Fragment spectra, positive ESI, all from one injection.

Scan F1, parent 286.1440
strong: 201.055 [C12H9O3+ from *C(=O)C=CC=Cc1ccc2c(c1)OCO2] / 286.144 [precursor]
medium: 135.044 [C8H7O2+]
weak: 112.076 [C6H10NO+ from *C(=O)N1CCCCC1] / 143.049 [C10H7O+] / 171.044 [C11H7O2+] / 173.060 [C11H9O2+ from *C=CC=Cc1ccc2c(c1)OCO2]
Interpretation: Putatively Piperine (C17H19NO3, [M+H]+): O=C(C=CC=Cc1ccc2c(c1)OCO2)N1CCCCC1. Eluted at 5.9 min.

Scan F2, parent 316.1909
strong: 86.097 [C5H12N+] / 135.044 [C8H7O2+] / 316.191 [precursor]
medium: 84.081 [C5H10N+] / 112.076 [C6H10NO+] / 213.092 [C14H13O2+] / 231.102 [C14H15O3+]
weak: 52.081 / 69.070 / 79.100 / 83.058 / 88.993 / 168.138 / 175.040 / 194.154 [C12H20NO+]
Interpretation: Tentative: piperettine (C19H25NO3, [M+H]+), O=C(CCCCC=Cc1ccc2c(c1)OCO2)N1CCCCC1, or a close isomer. Eluted at 6.0 min.

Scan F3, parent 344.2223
strong: 86.097 [C5H12N+ from *N1CCCCC1] / 135.044 [C8H7O2+] / 344.222 [precursor]
medium: 84.081 [C5H10N+ tetrahydropyridinium (piperidine type)] / 112.076 [C6H10NO+ from *C(=O)N1CCCCC1] / 222.184
weak: 69.071 [C5H9+] / 98.097 [C6H12N+]
Interpretation: Neutral formula C21H29NO3 ([M+H]+); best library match Piperolein B, SMILES O=C(CCCCCCC=Cc1ccc2c(c1)OCO2)N1CCCCC1. Eluted at 6.1 min.

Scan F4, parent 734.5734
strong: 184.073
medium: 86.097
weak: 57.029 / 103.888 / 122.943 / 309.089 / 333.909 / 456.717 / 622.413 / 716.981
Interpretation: No annotation. Eluted at 6.1 min.

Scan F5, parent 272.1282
strong: 201.055 [C12H9O3+] / 272.127 [precursor]
medium: 98.061 [C5H8NO+] / 135.044 [C8H7O2+]
weak: 115.054 [C9H7+] / 143.049 [C10H7O+] / 173.059 [C11H9O2+] / 230.139 / 231.123
Interpretation: Formula C16H17NO3, ion [M+H]+. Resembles Piperyline (O=C(C=CC=Cc1ccc2c(c1)OCO2)N1CCCC1) but not peak for peak; possibly an isomer. Eluted at 6.2 min.

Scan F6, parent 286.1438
strong: 201.055 [C12H9O3+ from *C(=O)C=CC=Cc1ccc2c(c1)OCO2] / 286.144 [precursor]
medium: 135.044 [C8H7O2+]
weak: 112.076 [C6H10NO+ from *C(=O)N1CCCCC1] / 143.049 [C10H7O+] / 171.044 [C11H7O2+] / 173.060 [C11H9O2+ from *C=CC=Cc1ccc2c(c1)OCO2]
Interpretation: Level 2: Piperine | C17H19NO3 | [M+H]+ | O=C(C=CC=Cc1ccc2c(c1)OCO2)N1CCCCC1. Eluted at 6.2 min.

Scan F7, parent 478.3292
strong: 86.097 [C5H12N+] / 478.329 [precursor]
medium: 125.000 [C2H6O4P+] / 149.024 [C8H5O3+] / 163.016 [C5H8O4P+] / 419.256 [C21H40O6P+]
weak: 57.071 [C4H9+] / 69.071 [C5H9+] / 112.076 [C6H10NO+] / 122.882 / 270.283 / 371.330
Interpretation: Ion formula C24H49NO6P+; adduct and structure open. Eluted at 6.2 min.

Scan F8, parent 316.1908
strong: 86.097 [C5H12N+] / 135.044 [C8H7O2+] / 316.191 [precursor]
medium: 112.076 [C6H10NO+] / 115.964 / 213.091 [C14H13O2+] / 231.101 [C14H15O3+]
weak: 69.070 / 84.081 [C5H10N+] / 133.975 / 168.139 / 194.154 [C12H20NO+]
Interpretation: C19H25NO3, [M+H]+: piperettine or an isomer (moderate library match). O=C(CCCCC=Cc1ccc2c(c1)OCO2)N1CCCCC1. Eluted at 6.2 min.

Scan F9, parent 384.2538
strong: 135.044 [C8H7O2+] / 384.251 [precursor]
medium: 72.081 / 86.097 [C5H12N+] / 161.060 [C10H9O2+]
weak: 57.071 [C4H9+] / 67.055 [C5H7+] / 81.070 / 84.081 / 84.116 / 131.049 [C9H7O+] / 175.075 [C11H11O2+] / 180.168 / 187.076 [C12H11O2+] / 283.171 [C19H23O2+] / 379.661
Interpretation: Level 3: C24H33NO3 | [M+H]+ | guineensine or isomer | CC(C)CNC(=O)C=CC=CCCCCCCC=Cc1ccc2c(c1)OCO2 The spectrum does not place double bonds or branches. Eluted at 6.3 min.

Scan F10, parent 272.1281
strong: 201.055 [C12H9O3+] / 272.128 [precursor]
medium: 135.044 [C8H7O2+] / 230.140
weak: 98.061 [C5H8NO+] / 143.050 [C10H7O+] / 171.044 [C11H7O2+]
Interpretation: Formula C16H17NO3, ion [M+H]+. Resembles Piperyline (O=C(C=CC=Cc1ccc2c(c1)OCO2)N1CCCC1) but not peak for peak; possibly an isomer. Eluted at 6.4 min.

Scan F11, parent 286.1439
strong: 201.055 [C12H9O3+ from *C(=O)C=CC=Cc1ccc2c(c1)OCO2] / 286.144 [precursor]
medium: 135.044 [C8H7O2+]
weak: 112.076 [C6H10NO+ from *C(=O)N1CCCCC1] / 143.049 [C10H7O+] / 171.044 [C11H7O2+]
Interpretation: [M+H]+, C17H19NO3, C(C=CC(=O)N1CCCCC1)=Cc1ccc2c(c1)OCO2, Piperine [level 2]. Eluted at 6.4 min.

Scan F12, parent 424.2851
strong: 112.076 [C6H10NO+] / 135.044 [C8H7O2+] / 424.284 [precursor]
medium: 69.071 [C5H9+] / 86.097 [C5H12N+]
weak: 67.056 / 94.112 / 140.107 [C8H14NO+] / 161.060 [C10H9O2+] / 162.109 / 187.076 [C12H11O2+]
Interpretation: Likely formula C27H37NO3 ([M+H]+, ion C27H38NO3+). Class: Benzodioxoles. Eluted at 6.5 min.
Ranked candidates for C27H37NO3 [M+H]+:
- O=C(C=CC=CCCCCCCCCC=Cc1ccc2c(c1)OCO2)N1CCCCC1 (in silico) 0.14
- none of these 0.86

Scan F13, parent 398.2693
strong: 86.097 [C5H12N+] / 135.044 [C8H7O2+] / 398.269 [precursor]
medium: 84.081 [C5H10N+] / 98.097 [C6H12N+] / 112.076 [C6H10NO+]
weak: 69.071 [C5H9+] / 81.070 [C6H9+] / 131.049 [C9H7O+] / 161.060 [C10H9O2+] / 175.075 [C11H11O2+] / 276.233 [C18H30NO+] / 313.179
Interpretation: Likely formula C25H35NO3 ([M+H]+, ion C25H36NO3+). Eluted at 6.5 min.
Ranked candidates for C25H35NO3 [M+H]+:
- O=C(C=CCCCCCCCCC=Cc1ccc2c(c1)OCO2)N1CCCCC1 0.48
- none of these 0.52

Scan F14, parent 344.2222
strong: 86.097 [C5H12N+ from *N1CCCCC1] / 135.044 [C8H7O2+] / 344.222 [precursor]
medium: 69.071 [C5H9+] / 84.081 [C5H10N+ tetrahydropyridinium (piperidine type)] / 112.076 [C6H10NO+ from *C(=O)N1CCCCC1]
weak: 81.070 / 98.097 [C6H12N+] / 222.186 [C14H24NO+ from *C=CCCCCCCC(=O)N1CCCCC1]
Interpretation: Level 2: Piperolein B | C21H29NO3 | [M+H]+ | O=C(CCCCCCC=Cc1ccc2c(c1)OCO2)N1CCCCC1. Eluted at 6.6 min.

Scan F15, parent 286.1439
strong: 201.055 [C12H9O3+ from *C(=O)C=CC=Cc1ccc2c(c1)OCO2] / 286.144 [precursor]
medium: 135.044 [C8H7O2+]
weak: 112.076 [C6H10NO+ from *C(=O)N1CCCCC1] / 143.049 [C10H7O+] / 171.044 [C11H7O2+]
Interpretation: [M+H]+, C17H19NO3, O=C(C=CC=Cc1ccc2c(c1)OCO2)N1CCCCC1, Piperine [level 2]. Eluted at 6.7 min.

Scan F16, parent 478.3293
strong: 86.097 [C5H12N+] / 478.329 [precursor]
medium: 125.000 [C2H6O4P+] / 163.016 [C5H8O4P+] / 419.256 [C21H40O6P+]
weak: 67.047 / 130.979 / 197.102 / 229.810 / 259.069
Interpretation: Ion formula C24H49NO6P+; adduct and structure open. Eluted at 6.7 min.

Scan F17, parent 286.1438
strong: 201.055 [C12H9O3+ from *C(=O)C=CC=Cc1ccc2c(c1)OCO2] / 286.144 [precursor]
medium: 135.044 [C8H7O2+]
weak: 112.076 [C6H10NO+ from *C(=O)N1CCCCC1] / 143.049 [C10H7O+] / 171.044 [C11H7O2+]
Interpretation: [M+H]+, C17H19NO3, O1COc2ccc(C=CC=CC(=O)N3CCCCC3)cc21, Piperine [level 2]. Eluted at 7.0 min.

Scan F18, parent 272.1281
strong: 201.055 [C12H9O3+] / 272.128 [precursor]
medium: 135.044 [C8H7O2+] / 230.140
weak: 70.066 [C4H8N+] / 98.060 [C5H8NO+] / 173.059 [C11H9O2+] / 182.016 / 231.124 / 235.959
Interpretation: Ion formula C16H18NO3+; adduct and structure open. Class: Benzodioxoles. Eluted at 7.0 min.

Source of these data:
Organism listed for the study: Homo sapiens
Mass spectrometer: Q Exactive
Extract: methanol-water (1:1)
Method: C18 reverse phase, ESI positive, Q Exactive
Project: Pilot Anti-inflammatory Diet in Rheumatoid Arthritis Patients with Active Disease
Tags: rheumatoid arthritis, diet
